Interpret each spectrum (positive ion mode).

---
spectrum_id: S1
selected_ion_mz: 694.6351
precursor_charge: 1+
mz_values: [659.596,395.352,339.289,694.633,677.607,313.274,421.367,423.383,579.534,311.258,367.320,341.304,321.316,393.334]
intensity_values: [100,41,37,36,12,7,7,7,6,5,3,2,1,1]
ann: ["C43H79O4+","C25H47O3+","C21H39O3+","precursor","C43H81O5+","C19H37O3+","C27H49O3+","C27H51O3+","C37H71O4+","C19H35O3+",null,null,null,null]
Call: Lipid: DG 18:1_22:1 (C43H80O5, [M+NH4]+). Chain lengths come from the fragments; sn-positions and double-bond positions are open. Elutes at 8.9 min.

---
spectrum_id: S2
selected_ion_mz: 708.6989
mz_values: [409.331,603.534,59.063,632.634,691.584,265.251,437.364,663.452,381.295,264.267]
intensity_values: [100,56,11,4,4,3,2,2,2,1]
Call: No annotation. Elutes at 8.9 min.

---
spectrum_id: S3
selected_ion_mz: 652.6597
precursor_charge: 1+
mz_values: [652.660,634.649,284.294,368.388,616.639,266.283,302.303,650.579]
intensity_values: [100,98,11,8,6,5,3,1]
ann: ["precursor","C42H84NO2+","C18H38NO+","C24H50NO+","C42H82NO+","C18H36N+","C18H40NO2+",null]
Call: C42H85NO3, seen as [M+H]+: Cer 42:0;O2. Elutes at 9.0 min.

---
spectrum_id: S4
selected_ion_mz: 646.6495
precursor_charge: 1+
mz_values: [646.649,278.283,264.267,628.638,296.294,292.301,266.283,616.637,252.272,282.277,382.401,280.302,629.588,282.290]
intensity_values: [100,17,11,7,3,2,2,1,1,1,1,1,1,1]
ann: ["precursor","C19H36N+","C18H34N+","C43H82NO+","C19H38NO+","C20H38N+","C18H36N+","C42H82NO+",null,"C18H36NO+",null,null,null,null]
Call: The ion is C43H84NO2+. Confidence 0.99. Elutes at 9.1 min.

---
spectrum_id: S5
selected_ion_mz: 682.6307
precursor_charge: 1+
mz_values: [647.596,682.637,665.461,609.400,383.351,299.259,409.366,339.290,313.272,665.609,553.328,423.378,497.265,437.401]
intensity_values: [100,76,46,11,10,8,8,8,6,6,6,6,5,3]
ann: ["C42H79O4+","precursor",null,null,"C24H47O3+","C18H35O3+","C26H49O3+","C21H39O3+","C19H37O3+","C42H81O5+",null,null,null,null]
Call: Ion formula probably C42H84NO5+. Elutes at 9.1 min.

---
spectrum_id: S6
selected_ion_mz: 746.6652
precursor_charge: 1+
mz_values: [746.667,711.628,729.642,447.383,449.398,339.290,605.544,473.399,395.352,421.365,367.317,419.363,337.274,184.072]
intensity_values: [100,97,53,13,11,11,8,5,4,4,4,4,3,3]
ann: ["precursor","C47H83O4+","C47H85O5+","C29H51O3+","C29H53O3+","C21H39O3+",null,"C31H53O3+","C25H47O3+","C27H49O3+",null,null,null,null]
Call: Likely formula C47H84O5 ([M+NH4]+, ion C47H88NO5+). Confidence 0.98. Elutes at 9.1 min.

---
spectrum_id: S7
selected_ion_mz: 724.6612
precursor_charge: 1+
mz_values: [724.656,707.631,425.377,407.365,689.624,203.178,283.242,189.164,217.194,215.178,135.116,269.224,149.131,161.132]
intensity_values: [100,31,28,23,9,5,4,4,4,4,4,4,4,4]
ann: ["precursor","C48H83O3+","C30H49O+","C30H47+","C48H81O2+",null,"C21H31+","C14H21+","C16H25+","C16H23+","C10H15+",null,null,"C12H17+"]
Call: Likely formula C48H82O3 ([M+NH4]+, ion C48H86NO3+). Confidence 0.82. Elutes at 9.2 min.

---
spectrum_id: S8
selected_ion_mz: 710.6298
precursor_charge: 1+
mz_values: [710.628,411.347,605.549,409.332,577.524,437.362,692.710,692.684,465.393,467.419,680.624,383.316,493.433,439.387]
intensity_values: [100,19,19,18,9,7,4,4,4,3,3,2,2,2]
ann: ["precursor","C25H47O4+","C39H73O4+","C25H45O4+","C40H67NO+•","C27H49O4+",null,null,"C29H53O4+",null,null,"C23H43O4+",null,null]
Call: The ion is C43H84NO6+. Class: Glycerolipids. Confidence 1.00. Elutes at 9.2 min.

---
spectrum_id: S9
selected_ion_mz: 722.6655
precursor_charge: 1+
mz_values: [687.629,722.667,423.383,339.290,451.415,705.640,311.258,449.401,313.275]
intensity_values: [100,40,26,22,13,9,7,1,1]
ann: ["C45H83O4+","precursor","C27H51O3+","C21H39O3+","C29H55O3+","C45H85O5+","C19H35O3+",null,null]
Call: diacylglycerol; DG 42:2; C45H84O5; [M+NH4]+. Elutes at 9.3 min.

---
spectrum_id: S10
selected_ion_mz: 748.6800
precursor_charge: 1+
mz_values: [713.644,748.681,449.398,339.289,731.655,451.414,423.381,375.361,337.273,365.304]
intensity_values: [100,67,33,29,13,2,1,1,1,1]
ann: ["C47H85O4+","precursor","C29H53O3+","C21H39O3+","C47H87O5+",null,null,null,null,null]
Call: Level 3: DG 18:1_26:2 | C47H86O5 | [M+NH4]+. Chain lengths come from the fragments; sn-positions and double-bond positions are open. Elutes at 9.4 min.

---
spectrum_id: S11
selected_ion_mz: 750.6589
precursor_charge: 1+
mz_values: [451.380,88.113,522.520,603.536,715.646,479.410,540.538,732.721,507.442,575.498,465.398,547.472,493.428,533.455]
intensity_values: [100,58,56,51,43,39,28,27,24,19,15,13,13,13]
ann: ["C28H51O4+",null,null,"C39H71O4+","C46H85NO4+•","C30H55O4+",null,null,"C32H59O4+",null,null,"C35H63O4+",null,"C34H61O4+"]
Call: Formula only (level 4): ion C46H88NO6+; adduct uncertain. Elutes at 9.4 min.

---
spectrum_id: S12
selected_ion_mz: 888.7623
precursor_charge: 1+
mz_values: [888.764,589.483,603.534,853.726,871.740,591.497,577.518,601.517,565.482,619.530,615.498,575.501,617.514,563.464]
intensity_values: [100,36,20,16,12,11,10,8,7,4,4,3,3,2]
ann: ["precursor","C37H65O5+","C39H71O4+","C55H97O6+","C55H99O7+","C37H67O5+","C37H69O4+","C39H69O4+","C35H65O5+","C39H71O5+","C39H67O5+","C37H67O4+","C39H69O5+","C35H63O5+"]
Call: Likely formula C55H98O7 ([M+NH4]+, ion C55H102NO7+). Confidence 0.99. Elutes at 9.4 min.

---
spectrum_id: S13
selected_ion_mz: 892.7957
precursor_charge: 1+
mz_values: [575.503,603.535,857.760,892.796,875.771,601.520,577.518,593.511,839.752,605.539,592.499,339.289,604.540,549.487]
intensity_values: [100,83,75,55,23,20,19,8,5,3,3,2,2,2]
ann: ["C37H67O4+","C39H71O4+","C55H101O6+","precursor","C55H103O7+",null,"C37H69O4+","C37H69O5+","C55H99O5+",null,null,null,null,null]
Call: Likely formula C55H102O7 ([M+NH4]+, ion C55H106NO7+). Class: Glycerolipids. Confidence 0.98. Elutes at 9.4 min.

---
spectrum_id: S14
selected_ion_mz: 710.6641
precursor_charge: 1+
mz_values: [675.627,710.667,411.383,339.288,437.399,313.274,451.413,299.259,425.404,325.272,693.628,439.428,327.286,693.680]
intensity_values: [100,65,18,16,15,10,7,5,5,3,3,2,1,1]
ann: ["C44H83O4+","precursor","C26H51O3+","C21H39O3+","C28H53O3+","C19H37O3+","C29H55O3+","C18H35O3+",null,null,null,null,null,null]
Call: Likely formula C44H84O5 ([M+NH4]+, ion C44H88NO5+). Confidence 0.94. Elutes at 9.4 min.

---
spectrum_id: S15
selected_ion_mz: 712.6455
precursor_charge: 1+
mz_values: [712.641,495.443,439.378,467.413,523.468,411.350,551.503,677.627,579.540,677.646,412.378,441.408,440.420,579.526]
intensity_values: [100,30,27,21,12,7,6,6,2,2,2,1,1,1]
ann: ["precursor","C31H59O4+","C27H51O4+",null,"C33H63O4+",null,"C35H67O4+",null,null,null,"C25H50NO3+",null,null,null]
Call: Lipid: TG 40:0 (C43H82O6, [M+NH4]+). Elutes at 9.5 min.

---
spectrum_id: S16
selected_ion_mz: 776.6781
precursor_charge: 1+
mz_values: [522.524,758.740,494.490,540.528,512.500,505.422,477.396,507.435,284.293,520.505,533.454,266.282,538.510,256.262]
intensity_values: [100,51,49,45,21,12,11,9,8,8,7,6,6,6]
ann: ["C34H68NO2+",null,"C32H64NO2+","C38H68O+•","C32H66NO3+","C32H57O4+","C30H53O4+",null,"C18H38NO+","C34H66NO2+","C34H61O4+",null,null,null]
Call: The ion is C48H90NO6+. Confidence 0.97. Elutes at 9.5 min.

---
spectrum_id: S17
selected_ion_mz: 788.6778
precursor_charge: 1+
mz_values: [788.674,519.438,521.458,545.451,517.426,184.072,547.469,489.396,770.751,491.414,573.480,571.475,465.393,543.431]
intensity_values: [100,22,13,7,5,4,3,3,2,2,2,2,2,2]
ann: ["precursor","C33H59O4+","C33H61O4+",null,"C33H57O4+",null,"C35H63O4+","C31H53O4+",null,null,null,null,"C29H53O4+",null]
Call: Level 3: TG 46:4 | C49H86O6 | [M+NH4]+. Only the total of carbons and double bonds is known. Elutes at 9.5 min.

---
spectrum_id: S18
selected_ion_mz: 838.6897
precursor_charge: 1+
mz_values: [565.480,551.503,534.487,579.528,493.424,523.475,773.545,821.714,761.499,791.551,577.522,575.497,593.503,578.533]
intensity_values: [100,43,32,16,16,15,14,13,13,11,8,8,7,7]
ann: ["C35H65O5+","C35H67O4+","C34H64NO3+",null,"C31H57O4+","C36H61NO+•",null,null,null,null,null,null,null,null]
Call: The ion is C53H92NO6+. Class: Glycerolipids. Confidence 0.98. Elutes at 9.6 min.

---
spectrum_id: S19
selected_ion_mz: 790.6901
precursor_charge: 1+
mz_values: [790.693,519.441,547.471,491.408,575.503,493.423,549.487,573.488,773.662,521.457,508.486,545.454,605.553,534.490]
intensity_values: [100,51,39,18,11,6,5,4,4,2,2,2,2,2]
ann: ["precursor","C33H59O4+","C35H63O4+","C31H55O4+","C37H67O4+","C31H57O4+","C35H65O4+","C37H65O4+","C49H89O6+","C33H61O4+",null,"C35H61O4+",null,null]
Call: [M+NH4]+ of TG 46:3, C49H88O6 (rule-based lipid annotation). Elutes at 9.6 min.

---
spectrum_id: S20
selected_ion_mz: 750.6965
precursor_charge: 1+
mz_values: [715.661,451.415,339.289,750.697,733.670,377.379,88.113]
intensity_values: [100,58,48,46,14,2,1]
ann: ["C47H87O4+","C29H55O3+","C21H39O3+","precursor","C47H89O5+",null,null]
Call: Head-group and chain ions give diacylglycerol: DG 18:1_26:1, C47H88O5, [M+NH4]+. Elutes at 9.6 min.

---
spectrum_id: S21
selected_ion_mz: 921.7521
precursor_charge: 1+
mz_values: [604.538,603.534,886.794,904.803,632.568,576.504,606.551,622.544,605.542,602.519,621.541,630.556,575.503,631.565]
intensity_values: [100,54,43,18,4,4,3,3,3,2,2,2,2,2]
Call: Ion formula probably C57H102NaO7+. Elutes at 9.7 min.

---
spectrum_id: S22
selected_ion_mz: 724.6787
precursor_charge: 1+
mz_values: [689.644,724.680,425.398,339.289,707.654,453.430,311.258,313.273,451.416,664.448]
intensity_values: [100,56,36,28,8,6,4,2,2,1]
ann: ["C45H85O4+","precursor","C27H53O3+","C21H39O3+","C45H87O5+","C29H57O3+","C19H35O3+",null,null,null]
Call: diacylglycerol; DG 18:1_24:0; C45H86O5; [M+NH4]+. Elutes at 9.7 min.

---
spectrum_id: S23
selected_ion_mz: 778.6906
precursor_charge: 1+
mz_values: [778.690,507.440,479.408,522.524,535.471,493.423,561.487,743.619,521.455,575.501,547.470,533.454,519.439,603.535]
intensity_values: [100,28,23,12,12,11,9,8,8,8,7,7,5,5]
ann: ["precursor","C32H59O4+","C30H55O4+","C34H68NO2+","C34H63O4+","C31H57O4+","C36H65O4+",null,"C33H61O4+","C37H67O4+","C35H63O4+","C34H61O4+","C33H59O4+","C39H71O4+"]
Call: The ion is C48H92NO6+. Confidence 1.00. Elutes at 9.7 min.

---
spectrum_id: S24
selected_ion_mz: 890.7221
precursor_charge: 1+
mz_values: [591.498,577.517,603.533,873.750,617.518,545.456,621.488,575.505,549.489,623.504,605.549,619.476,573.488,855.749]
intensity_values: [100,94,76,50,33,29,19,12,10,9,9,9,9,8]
ann: ["C37H67O5+","C37H69O4+","C39H71O4+",null,"C42H67NO2+•","C35H61O4+","C41H65O4+","C37H67O4+","C35H65O4+","C41H67O4+","C39H73O4+",null,"C37H65O4+",null]
Call: The ion is C57H96NO6+. Confidence 0.92. Elutes at 9.8 min.

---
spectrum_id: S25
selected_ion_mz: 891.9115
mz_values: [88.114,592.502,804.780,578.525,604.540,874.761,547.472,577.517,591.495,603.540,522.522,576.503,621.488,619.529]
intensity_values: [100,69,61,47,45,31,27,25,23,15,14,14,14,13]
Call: No confident match or formula. Elutes at 9.8 min.

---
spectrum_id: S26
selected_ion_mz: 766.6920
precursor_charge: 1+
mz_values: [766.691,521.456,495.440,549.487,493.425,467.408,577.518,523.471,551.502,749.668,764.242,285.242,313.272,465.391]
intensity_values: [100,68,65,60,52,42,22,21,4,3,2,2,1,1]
ann: ["precursor","C33H61O4+","C31H59O4+","C35H65O4+","C31H57O4+","C29H55O4+","C37H69O4+","C33H63O4+","C35H67O4+",null,null,null,null,null]
Call: [M+NH4]+ of TG 44:1, C47H88O6 (rule-based lipid annotation). Elutes at 9.8 min.

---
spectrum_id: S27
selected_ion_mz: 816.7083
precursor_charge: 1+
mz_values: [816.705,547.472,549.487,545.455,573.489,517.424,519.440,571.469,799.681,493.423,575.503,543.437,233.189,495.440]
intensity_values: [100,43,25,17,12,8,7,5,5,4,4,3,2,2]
ann: ["precursor","C35H63O4+","C35H65O4+","C35H61O4+","C37H65O4+","C33H57O4+","C33H59O4+","C37H63O4+","C51H91O6+","C31H57O4+","C37H67O4+","C35H59O4+","C16H25O+","C31H59O4+"]
Call: [M+NH4]+ of TG 48:4, C51H90O6 (rule-based lipid annotation). Elutes at 9.8 min.

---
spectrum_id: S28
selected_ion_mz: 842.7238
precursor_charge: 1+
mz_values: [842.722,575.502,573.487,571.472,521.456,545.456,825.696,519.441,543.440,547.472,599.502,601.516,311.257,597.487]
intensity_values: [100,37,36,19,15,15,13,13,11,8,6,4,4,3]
ann: ["precursor","C37H67O4+","C37H65O4+","C37H63O4+","C33H61O4+","C35H61O4+","C53H93O6+","C33H59O4+","C35H59O4+","C35H63O4+","C39H67O4+","C39H69O4+","C19H35O3+","C39H65O4+"]
Call: Level 3: TG 50:5 | C53H92O6 | [M+NH4]+. Elutes at 9.9 min.

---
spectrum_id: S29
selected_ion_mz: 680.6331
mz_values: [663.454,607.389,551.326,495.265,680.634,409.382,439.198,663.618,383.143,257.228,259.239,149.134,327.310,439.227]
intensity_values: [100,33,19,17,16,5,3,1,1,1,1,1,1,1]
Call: No confident match or formula. Elutes at 9.9 min.

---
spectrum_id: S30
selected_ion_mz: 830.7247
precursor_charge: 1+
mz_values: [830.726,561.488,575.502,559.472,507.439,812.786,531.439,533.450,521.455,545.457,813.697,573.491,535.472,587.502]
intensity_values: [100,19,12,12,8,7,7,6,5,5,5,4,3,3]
ann: ["precursor","C36H65O4+","C37H67O4+","C36H63O4+","C32H59O4+",null,"C34H59O4+",null,"C33H61O4+","C35H61O4+","C52H93O6+",null,"C34H63O4+","C38H67O4+"]
Call: Lipid: TG 49:4 (C52H92O6, [M+NH4]+). Elutes at 9.9 min.

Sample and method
Source: Homo sapiens
Treatment: oleic acid 200 uM
Genotype: PPP1R3B knockdown (shRNA 2640)
Strain: HuH-7 Lok
Time: 24 h
Material: cultured hepatoma cells
Method: positive mode QTOF lipidomics
Medium: delipidated serum DMEM
Data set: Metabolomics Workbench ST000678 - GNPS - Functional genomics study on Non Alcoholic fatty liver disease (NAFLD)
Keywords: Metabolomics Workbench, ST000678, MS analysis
